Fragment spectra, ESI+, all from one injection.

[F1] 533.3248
126.0216|253 (C2H8NO3S+)
159.1137|102 (C7H15N2O2+)
184.0797|109
185.1304|123
197.1344|109
199.1468|186
208.0603|150 (C10H10NO4+)
213.1614|202
227.1410|205
227.1772|119
241.1628|114 (C14H25OS+)
243.1729|145 (C17H23O+)
337.2521|768
338.2549|224
462.2665|1000 (C26H40NO4S+ loss of H9NO3)
463.2726|227
464.2668|196
480.2721|214
Formula C26H45NO7S, ion [M+NH4]+. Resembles Taurocholic acid (CC(CCC(O)=NCCS(=O)(=O)O)C1CCC2C3C(O)CC4CC(O)CCC4(C)C3CC(O)C12C) but not peak for peak; possibly an isomer. Retention 284 s.

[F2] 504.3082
81.0699|101 (C6H9+)
91.0550|97 (C7H7+)
104.1071|201 (C5H14NO+)
107.0873|177
109.1029|140
145.1682|96
149.1380|113
163.1579|96
171.0408|93 (C4H12O5P+)
184.0755|140
185.0778|93
204.1763|104
275.1988|101 (C18H27O2+)
332.2865|127
361.2692|119
363.2904|1000 (C23H39O3+)
364.2892|339
438.2104|100
The ion is C25H47NO7P+. Likely class: Glycerophospholipids. Estimated probability 0.97. Retention 402 s.

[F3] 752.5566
110.1040|156
111.1200|137
184.0732|1000
251.1144|152 (C13H17NO4+•)
304.2621|220 (C20H34NO+)
350.2719|220
359.2554|139
361.2744|703 (C23H37O3+)
362.2805|211
363.2944|187
364.2749|154
389.3064|434 (C25H41O3+)
392.2922|183 (C20H43NO4P+)
415.2266|167 (C21H36O6P+)
419.3441|167
425.2730|200
492.3254|150 (C28H47NO4P+)
612.5459|150 (C37H75NO3P+)
Tentative composition C43H79NO7P+. Likely class: Glycerophospholipids. Estimated probability 0.75. Retention 478 s.

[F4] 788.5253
109.0990|141
117.0905|115 (C6H13O2+)
142.9500|108
164.0114|170 (C4H7NO4P+)
184.0745|837
263.2423|147
337.2666|115
361.2708|229
438.2287|115 (C26H32NO5+)
454.8496|118
455.2439|113
603.5357|129 (C39H71O4+)
647.5030|1000 (C43H67O4+)
647.7802|118
648.5017|528 (C42H66NO4+)
649.5159|199 (C43H69O4+)
650.5086|139
788.5223|107 (C45H75NO8P+ (precursor))
The ion is best explained as C45H75NO8P+. Retention 660 s.

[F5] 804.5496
86.0979|134
87.0430|230
95.0800|109
161.0196|140
179.9781|92
184.0745|1000
219.0870|140
336.1364|101
347.9480|101
348.0555|103
433.3267|94
518.3518|111 (C31H51O4P+•)
655.4911|96
667.5284|111
674.5188|100
735.5030|145
769.3840|92
801.5581|127
Level 3: PC 38:7 | C46H78NO8P | [M+H]+. Retention 687 s.

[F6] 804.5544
71.1055|127
109.1030|113
167.9816|159
179.9855|203
184.0746|1000
185.0755|165
203.1329|125
285.2080|139 (C19H27NO+•)
285.2685|119
301.2181|191
415.2388|115 (C25H36O3P+)
480.2514|261 (C25H39NO6P+)
487.2197|209
742.4371|137
779.9582|143
802.4717|169
802.5117|211
804.5645|261
PC 38:7, C46H78NO8P, [M+H]+; phosphatidylcholine by its class-specific fragments. Retention 785 s.

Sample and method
Organism: Mus musculus
Instrument: maXis
Sex: female
Extract: ethanol-water (9:1)
Method: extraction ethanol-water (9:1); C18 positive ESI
Health: healthy
Genotype: specific pathogen free
Title: 3D Germ Free and Specific Pathogen Free Mice
MassIVE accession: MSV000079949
